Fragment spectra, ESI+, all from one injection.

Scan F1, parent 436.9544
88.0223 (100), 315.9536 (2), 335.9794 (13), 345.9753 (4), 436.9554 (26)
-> Not annotated. Retention 488 s.

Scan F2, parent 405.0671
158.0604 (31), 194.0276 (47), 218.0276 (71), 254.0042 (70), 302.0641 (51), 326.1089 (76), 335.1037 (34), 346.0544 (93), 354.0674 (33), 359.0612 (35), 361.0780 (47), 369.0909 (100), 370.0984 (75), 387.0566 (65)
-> Ion C19H18ClN2O4S+, likely [M+H]+ of C19H17ClN2O4S; structure open. Retention 490 s.
Fragment ions: 158.0604 C10H8NO+; 194.0276 C9H8NO2S+; 335.1037 C19H15N2O4+ loss of H3ClS; 359.0612 C18H16ClN2O2S+ loss of CH2O2; 361.0780 C18H18ClN2O2S+ loss of CO2; 369.0909 C19H17N2O4S+ loss of HCl; 387.0566 C19H16ClN2O3S+ loss of H2O

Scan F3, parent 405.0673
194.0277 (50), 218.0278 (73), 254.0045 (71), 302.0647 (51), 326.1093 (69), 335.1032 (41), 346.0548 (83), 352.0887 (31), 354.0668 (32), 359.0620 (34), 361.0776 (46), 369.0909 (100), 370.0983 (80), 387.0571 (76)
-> Ion C19H18ClN2O4S+, likely [M+H]+ of C19H17ClN2O4S; structure open. Retention 493 s.
Fragment ions: 194.0277 C9H8NO2S+; 335.1032 C19H15N2O4+ loss of H3ClS; 359.0620 C18H16ClN2O2S+ loss of CH2O2; 361.0776 C18H18ClN2O2S+ loss of CO2; 369.0909 C19H17N2O4S+ loss of HCl; 387.0571 C19H16ClN2O3S+ loss of H2O

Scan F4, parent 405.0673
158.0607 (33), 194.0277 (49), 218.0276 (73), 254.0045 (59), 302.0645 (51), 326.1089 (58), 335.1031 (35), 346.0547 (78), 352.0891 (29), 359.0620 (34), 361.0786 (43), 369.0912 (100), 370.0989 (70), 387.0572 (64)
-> Ion C19H18ClN2O4S+, likely [M+H]+ of C19H17ClN2O4S; structure open. Retention 494 s.
Fragment ions: 158.0607 C10H8NO+; 194.0277 C9H8NO2S+; 335.1031 C19H15N2O4+ loss of H3ClS; 359.0620 C18H16ClN2O2S+ loss of CH2O2; 361.0786 C18H18ClN2O2S+ loss of CO2; 369.0912 C19H17N2O4S+ loss of HCl; 387.0572 C19H16ClN2O3S+ loss of H2O

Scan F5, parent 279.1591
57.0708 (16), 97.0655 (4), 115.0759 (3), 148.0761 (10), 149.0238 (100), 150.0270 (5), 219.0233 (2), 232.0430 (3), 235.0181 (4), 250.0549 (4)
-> Ion C16H23O4+, likely [M+H]+ of C16H22O4; structure open. Retention 499 s.
Fragment ions: 57.0708 C4H9+; 149.0238 C8H5O3+ loss of C8H18O
Candidates for C16H22O4 [M+H]+, with the chance of each: Dibutyl phthalate, CCCCOC(=O)c1ccccc1C(=O)OCCCC, p=30%; Diisobutyl phthalate, CC(C)COC(=O)c1ccccc1C(=O)OCC(C)C, p=11%; other, p=59%

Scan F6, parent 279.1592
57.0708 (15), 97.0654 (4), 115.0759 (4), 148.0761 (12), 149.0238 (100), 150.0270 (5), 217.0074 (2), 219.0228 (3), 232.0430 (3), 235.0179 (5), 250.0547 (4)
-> Ion C16H23O4+, likely [M+H]+ of C16H22O4; structure open. Retention 503 s.
Fragment ions: 57.0708 C4H9+; 149.0238 C8H5O3+ loss of C8H18O
Candidates for C16H22O4 [M+H]+, with the chance of each: Dibutyl phthalate, CCCCOC(=O)c1ccccc1C(=O)OCCCC, p=30%; Diisobutyl phthalate, CC(C)COC(=O)c1ccccc1C(=O)OCC(C)C, p=17%; MEHP, CCCCC(CC)COC(=O)c1ccccc1C(=O)O, p=4%; other, p=49%

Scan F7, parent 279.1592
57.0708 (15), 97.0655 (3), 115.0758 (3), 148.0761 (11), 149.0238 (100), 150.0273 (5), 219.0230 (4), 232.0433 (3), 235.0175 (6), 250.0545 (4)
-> Ion C16H23O4+, likely [M+H]+ of C16H22O4; structure open. Retention 504 s.
Fragment ions: 57.0708 C4H9+; 149.0238 C8H5O3+ loss of C8H18O
Candidates for C16H22O4 [M+H]+, with the chance of each: Dibutyl phthalate, CCCCOC(=O)c1ccccc1C(=O)OCCCC, p=30%; Diisobutyl phthalate, CC(C)COC(=O)c1ccccc1C(=O)OCC(C)C, p=17%; MEHP, CCCCC(CC)COC(=O)c1ccccc1C(=O)O, p=4%; other, p=49%

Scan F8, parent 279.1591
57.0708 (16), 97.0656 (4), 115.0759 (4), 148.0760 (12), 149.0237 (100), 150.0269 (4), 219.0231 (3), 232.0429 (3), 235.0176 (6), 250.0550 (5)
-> Ion C16H23O4+, likely [M+H]+ of C16H22O4; structure open. Retention 504 s.
Fragment ions: 57.0708 C4H9+; 149.0237 C8H5O3+ loss of C8H18O
Candidates for C16H22O4 [M+H]+, with the chance of each: Dibutyl phthalate, CCCCOC(=O)c1ccccc1C(=O)OCCCC, p=30%; Diisobutyl phthalate, CC(C)COC(=O)c1ccccc1C(=O)OCC(C)C, p=17%; MEHP, CCCCC(CC)COC(=O)c1ccccc1C(=O)O, p=4%; other, p=49%

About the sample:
Source given for the study: environmental samples
Method: hydroxyl derivatization
Project: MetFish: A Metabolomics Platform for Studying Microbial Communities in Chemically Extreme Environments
